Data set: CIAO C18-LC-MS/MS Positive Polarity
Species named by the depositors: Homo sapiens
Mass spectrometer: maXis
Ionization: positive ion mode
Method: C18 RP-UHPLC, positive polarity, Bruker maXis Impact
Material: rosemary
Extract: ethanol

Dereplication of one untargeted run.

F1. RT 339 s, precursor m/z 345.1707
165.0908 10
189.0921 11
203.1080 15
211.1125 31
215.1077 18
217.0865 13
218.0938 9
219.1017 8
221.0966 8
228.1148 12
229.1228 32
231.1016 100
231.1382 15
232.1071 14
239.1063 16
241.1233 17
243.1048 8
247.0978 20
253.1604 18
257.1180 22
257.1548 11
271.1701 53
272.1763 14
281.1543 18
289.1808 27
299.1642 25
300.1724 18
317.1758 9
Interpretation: The ion is C20H25O5+.
Peaks:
- 317.1758 C19H25O4+
- 300.1724 C19H24O3+•
- 299.1642 C19H23O3+
- 289.1808 C18H25O3+
- 281.1543 C19H21O2+
- 271.1701 C18H23O2+
- 257.1548 C17H21O2+
- 257.1180 C16H17O3+
- 253.1604 C18H21O+
- 247.0978 C14H15O4+
- 241.1233 C16H17O2+
- 239.1063 C16H15O2+
- 231.1382 C15H19O2+
- 231.1016 C14H15O3+
- 229.1228 C15H17O2+
- 228.1148 C15H16O2+•
- 219.1017 C13H15O3+
- 217.0865 C13H13O3+
- 215.1077 C14H15O2+
- 211.1125 C15H15O+
- 203.1080 C13H15O2+
- 189.0921 C12H13O2+

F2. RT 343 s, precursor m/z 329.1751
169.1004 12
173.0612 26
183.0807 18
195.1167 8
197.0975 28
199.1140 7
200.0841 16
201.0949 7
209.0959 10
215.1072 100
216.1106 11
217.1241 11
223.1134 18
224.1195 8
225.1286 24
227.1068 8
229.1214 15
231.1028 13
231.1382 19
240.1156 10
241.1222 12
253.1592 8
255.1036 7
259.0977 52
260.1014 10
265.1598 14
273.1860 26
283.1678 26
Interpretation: The ion is C20H25O4+.
Peaks:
- 273.1860 C18H25O2+
- 265.1598 C19H21O+
- 259.0977 C15H15O4+
- 255.1036 C16H15O3+
- 253.1592 C18H21O+
- 241.1222 C16H17O2+
- 240.1156 C16H16O2+•
- 231.1382 C15H19O2+
- 231.1028 C14H15O3+
- 227.1068 C15H15O2+
- 225.1286 C16H17O+
- 223.1134 C16H15O+
- 217.1241 C14H17O2+
- 215.1072 C14H15O2+
- 209.0959 C15H13O+
- 200.0841 C13H12O2+•
- 199.1140 C14H15O+
- 197.0975 C14H13O+
- 195.1167 C15H15+
- 183.0807 C13H11O+
- 173.0612 C11H9O2+

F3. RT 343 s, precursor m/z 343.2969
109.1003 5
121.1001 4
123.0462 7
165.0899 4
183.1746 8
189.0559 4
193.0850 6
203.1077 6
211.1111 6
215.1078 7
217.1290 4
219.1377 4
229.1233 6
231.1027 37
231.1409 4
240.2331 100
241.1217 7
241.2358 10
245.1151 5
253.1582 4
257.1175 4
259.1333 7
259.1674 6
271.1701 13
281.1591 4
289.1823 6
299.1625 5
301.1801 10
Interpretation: The ion is C19H39N2O3+. Class: Carboxylic acids and derivatives.
Peaks:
- 240.2331 C15H30NO+
- 183.1746 C12H23O+

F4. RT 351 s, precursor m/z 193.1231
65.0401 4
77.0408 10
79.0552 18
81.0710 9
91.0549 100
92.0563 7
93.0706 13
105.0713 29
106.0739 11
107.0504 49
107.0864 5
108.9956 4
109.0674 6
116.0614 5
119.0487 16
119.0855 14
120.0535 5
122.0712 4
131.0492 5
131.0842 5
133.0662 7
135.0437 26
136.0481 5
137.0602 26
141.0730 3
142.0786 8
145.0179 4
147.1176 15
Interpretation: The ion is C12H17O2+.
Peaks:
- 147.1176 C11H15+
- 135.0437 C8H7O2+
- 133.0662 C9H9O+
- 131.0492 C9H7O+
- 119.0855 C9H11+
- 107.0864 C8H11+
- 107.0504 C7H7O+
- 105.0713 C8H9+
- 93.0706 C7H9+
- 91.0549 C7H7+
- 81.0710 C6H9+
- 79.0552 C6H7+

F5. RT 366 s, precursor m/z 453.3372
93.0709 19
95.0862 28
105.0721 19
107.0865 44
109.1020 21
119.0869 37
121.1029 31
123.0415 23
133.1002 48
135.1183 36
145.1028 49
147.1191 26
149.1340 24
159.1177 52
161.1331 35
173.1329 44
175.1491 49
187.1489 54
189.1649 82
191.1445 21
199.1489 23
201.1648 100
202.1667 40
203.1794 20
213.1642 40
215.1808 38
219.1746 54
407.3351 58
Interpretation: The ion is C30H45O3+.
Peaks:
- 407.3351 C29H43O+
- 219.1746 C15H23O+
- 215.1808 C16H23+
- 213.1642 C16H21+
- 203.1794 C15H23+
- 201.1648 C15H21+
- 199.1489 C15H19+
- 191.1445 C13H19O+
- 189.1649 C14H21+
- 187.1489 C14H19+
- 175.1491 C13H19+
- 173.1329 C13H17+
- 161.1331 C12H17+
- 159.1177 C12H15+
- 149.1340 C11H17+
- 145.1028 C11H13+
- 135.1183 C10H15+
- 119.0869 C9H11+
- 109.1020 C8H13+
- 107.0865 C8H11+
- 95.0862 C7H11+
- 93.0709 C7H9+

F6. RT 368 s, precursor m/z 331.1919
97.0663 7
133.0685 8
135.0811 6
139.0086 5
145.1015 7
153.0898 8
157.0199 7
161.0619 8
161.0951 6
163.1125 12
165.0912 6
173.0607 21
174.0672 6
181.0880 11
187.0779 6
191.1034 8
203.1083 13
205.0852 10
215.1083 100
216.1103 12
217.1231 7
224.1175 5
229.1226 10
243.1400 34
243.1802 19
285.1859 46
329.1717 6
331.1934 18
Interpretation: Ion C20H27O4+, likely [M+H]+ of C20H26O4; structure open.
Candidates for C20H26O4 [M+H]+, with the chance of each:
- CC(C)c1cc2c(cc1O)C1(C(=O)O)CCCC(C)(C)C1CC2=O (11%)
- Carnosol, CC(C)c1cc2c(c(O)c1O)C13CCCC(C)(C)C1CC2OC3=O (7%)
- CC(C)c1cc2c(cc1O)C1(C(=O)O)CC(=O)CC(C)(C)C1CC2 (6%)
- CC(C)c1c(O)cc2c(c1O)C1CC3C(C)(C)CCCC23C(=O)O1 (4%)
- other (72%)
Peaks:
- 331.1934 precursor
- 285.1859 C19H25O2+
- 243.1400 C16H19O2+
- 229.1226 C15H17O2+
- 217.1231 C14H17O2+
- 215.1083 C14H15O2+
- 203.1083 C13H15O2+
- 181.0880 C10H13O3+
- 173.0607 C11H9O2+
- 165.0912 C10H13O2+
- 163.1125 C11H15O+
- 145.1015 C11H13+
- 135.0811 C9H11O+
- 97.0663 C6H9O+

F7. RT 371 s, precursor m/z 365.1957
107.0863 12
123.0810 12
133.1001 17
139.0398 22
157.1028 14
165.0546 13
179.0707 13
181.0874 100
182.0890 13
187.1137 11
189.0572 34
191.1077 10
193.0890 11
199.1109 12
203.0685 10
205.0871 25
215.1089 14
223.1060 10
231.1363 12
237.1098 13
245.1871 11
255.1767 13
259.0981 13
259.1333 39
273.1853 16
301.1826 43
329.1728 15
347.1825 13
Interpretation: Ion C20H29O6+, likely [M+H]+ of C20H28O6; structure open.
Peaks:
- 301.1826 C19H25O3+
- 273.1853 C18H25O2+
- 259.1333 C16H19O3+
- 255.1767 C18H23O+
- 215.1089 C14H15O2+
- 205.0871 C12H13O3+
- 191.1077 C12H15O2+
- 187.1137 C13H15O+
- 181.0874 C10H13O3+
- 179.0707 C10H11O3+
- 165.0546 C9H9O3+
- 157.1028 C12H13+
- 139.0398 C7H7O3+
- 123.0810 C8H11O+
- 107.0863 C8H11+

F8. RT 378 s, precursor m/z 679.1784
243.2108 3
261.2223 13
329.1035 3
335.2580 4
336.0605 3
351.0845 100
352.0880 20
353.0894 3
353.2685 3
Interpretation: The ion is C36H32NaO12+.
